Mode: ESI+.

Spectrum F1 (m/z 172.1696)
>25%	43.0170 [C2H3O+ (loss of C8H19N)],43.0533 [C3H7+ (loss of C7H15NO)],57.0695 [C4H9+ (loss of C6H13NO)],60.0443 [C2H6NO+ (loss of C8H16)]
5-25%	41.0381 [C3H5+ (loss of C7H17NO)],55.9343,71.0851 [C5H11+ (loss of C5H11NO)],88.0131,172.1680 [C10H22NO+ precursor]
ID: Likely formula C10H21NO ([M+H]+, ion C10H22NO+). Retention 4.4 min.
Candidates for C10H21NO [M+H]+, with the chance of each: N-octylacetamide, CCCCCCCCNC(C)=O 17%; N-(6-methylheptyl)acetamide, CC(=O)NCCCCCC(C)C 4%; something else 79%

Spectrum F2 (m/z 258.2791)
>25%	43.0535 [C3H7+],57.0696 [C4H9+],71.0854 [C5H11+ (loss of C11H25NO)]
5-25%	85.1003 [C6H13+ (loss of C10H23NO)]
ID: Ion formula C16H36NO+; adduct and structure open. Retention 4.4 min.

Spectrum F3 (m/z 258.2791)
>25%	43.0535 [C3H7+],57.0698 [C4H9+]
5-25%	41.0382 [C3H5+],55.0540 [C4H7+]
ID: Ion formula C16H36NO+; adduct and structure open. Retention 4.4 min.

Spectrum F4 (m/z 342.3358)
>25%	266.2840 [C18H36N+ (loss of C3H8O2)],284.2943 [C18H38NO+ (loss of C3H6O)],324.3271 [C21H42NO+ (loss of H2O)]
5-25%	342.3358 [C21H44NO2+ precursor]
ID: Likely formula C21H43NO2 ([M+H]+, ion C21H44NO2+). Retention 4.4 min.

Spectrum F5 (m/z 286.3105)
>25%	43.0534 [C3H7+],57.0696 [C4H9+]
5-25%	41.0384 [C3H5+]
<5%	71.0849 [C5H11+]
ID: Ion formula C18H40NO+; adduct and structure open. Retention 4.4 min.

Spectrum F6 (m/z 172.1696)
>25%	43.0535 [C3H7+ (loss of C7H15NO)],57.0696 [C4H9+ (loss of C6H13NO)],60.0443 [C2H6NO+ (loss of C8H16)]
5-25%	41.0382 [C3H5+ (loss of C7H17NO)],43.0172 [C2H3O+ (loss of C8H19N)],71.0856 [C5H11+ (loss of C5H11NO)],172.1688 [C10H22NO+ precursor]
ID: Likely formula C10H21NO ([M+H]+, ion C10H22NO+). Retention 4.4 min.
Candidates for C10H21NO [M+H]+, with the chance of each: N-octylacetamide, CCCCCCCCNC(C)=O 17%; N-(6-methylheptyl)acetamide, CC(=O)NCCCCCC(C)C 4%; something else 79%

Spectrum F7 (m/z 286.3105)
>25%	43.0534 [C3H7+],57.0696 [C4H9+],71.0854 [C5H11+]
5-25%	85.1005 [C6H13+],286.3105 [C18H40NO+ precursor]
<5%	69.0698 [C5H9+]
ID: Ion formula C18H40NO+; adduct and structure open. Retention 4.4 min.

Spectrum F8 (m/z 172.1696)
>25%	41.0382 [C3H5+ (loss of C7H17NO)],43.0171 [C2H3O+ (loss of C8H19N)],43.0535 [C3H7+ (loss of C7H15NO)]
5-25%	57.0694 [C4H9+ (loss of C6H13NO)],60.0441 [C2H6NO+ (loss of C8H16)]
ID: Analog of N-Octyl-2-pyrrolidone (CCCCCCCCN1CCCC1=O); mass difference -26.0157, -C2H2. That gives C10H21NO ([M+H]+). Suggests C2H2 fewer. Treat the relationship as a lead only. Retention 4.4 min.

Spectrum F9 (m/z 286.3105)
>25%	43.0536 [C3H7+],57.0698 [C4H9+]
5-25%	41.0382 [C3H5+],71.0856 [C5H11+]
ID: Ion formula C18H40NO+; adduct and structure open. Retention 4.4 min.

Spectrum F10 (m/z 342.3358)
>25%	43.0536 [C3H7+],46.0285 [CH4NO+],55.0541 [C4H7+],57.0699 [C4H9+],67.0541 [C5H7+],69.0697 [C5H9+],83.0855 [C6H11+],95.0858 [C7H11+]
5-25%	41.0369,43.0171 [C2H3O+],44.0491 [C2H6N+],56.0486 [C3H6N+],58.0635,70.0652 [C4H8N+],71.0863 [C5H11+],79.0524,81.0689 [C6H9+],84.0799 [C5H10N+],97.1012 [C7H13+],266.2833
<5%	83.0468,98.0947
ID: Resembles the [M+H]+ spectrum of SPB 18:1;O2 (m/z 300.2897); the precursor differs by +C3H6. That gives C21H43NO2 ([M+H]+). Treat the relationship as a lead only. Retention 4.4 min.

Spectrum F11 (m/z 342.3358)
>25%	266.2841 [C18H36N+ (loss of C3H8O2)],284.2937 [C18H38NO+ (loss of C3H6O)]
5-25%	282.3147 [C19H40N+ (loss of C2H4O2)]
<5%	69.0698 [C5H9+],83.0849 [C6H11+],324.3252 [C21H42NO+ (loss of H2O)]
ID: Likely formula C21H43NO2 ([M+H]+, ion C21H44NO2+). Retention 4.4 min.

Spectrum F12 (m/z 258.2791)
>25%	41.0383 [C3H5+],43.0534 [C3H7+],57.0696 [C4H9+]
5-25%	55.0538 [C4H7+],71.0859 [C5H11+ (loss of C11H25NO)]
ID: Ion formula C16H36NO+; adduct and structure open. Retention 4.4 min.

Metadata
Source: Phaeobacter piscinae
MS platform: 6540 Q-TOF LC/MS
Strain: S26
Time: 72 h
Genome: PRJNA266107
Genotype: tdaB deletion mutant
Title: Phaeobacter and mutant time series 17 and 72 hours
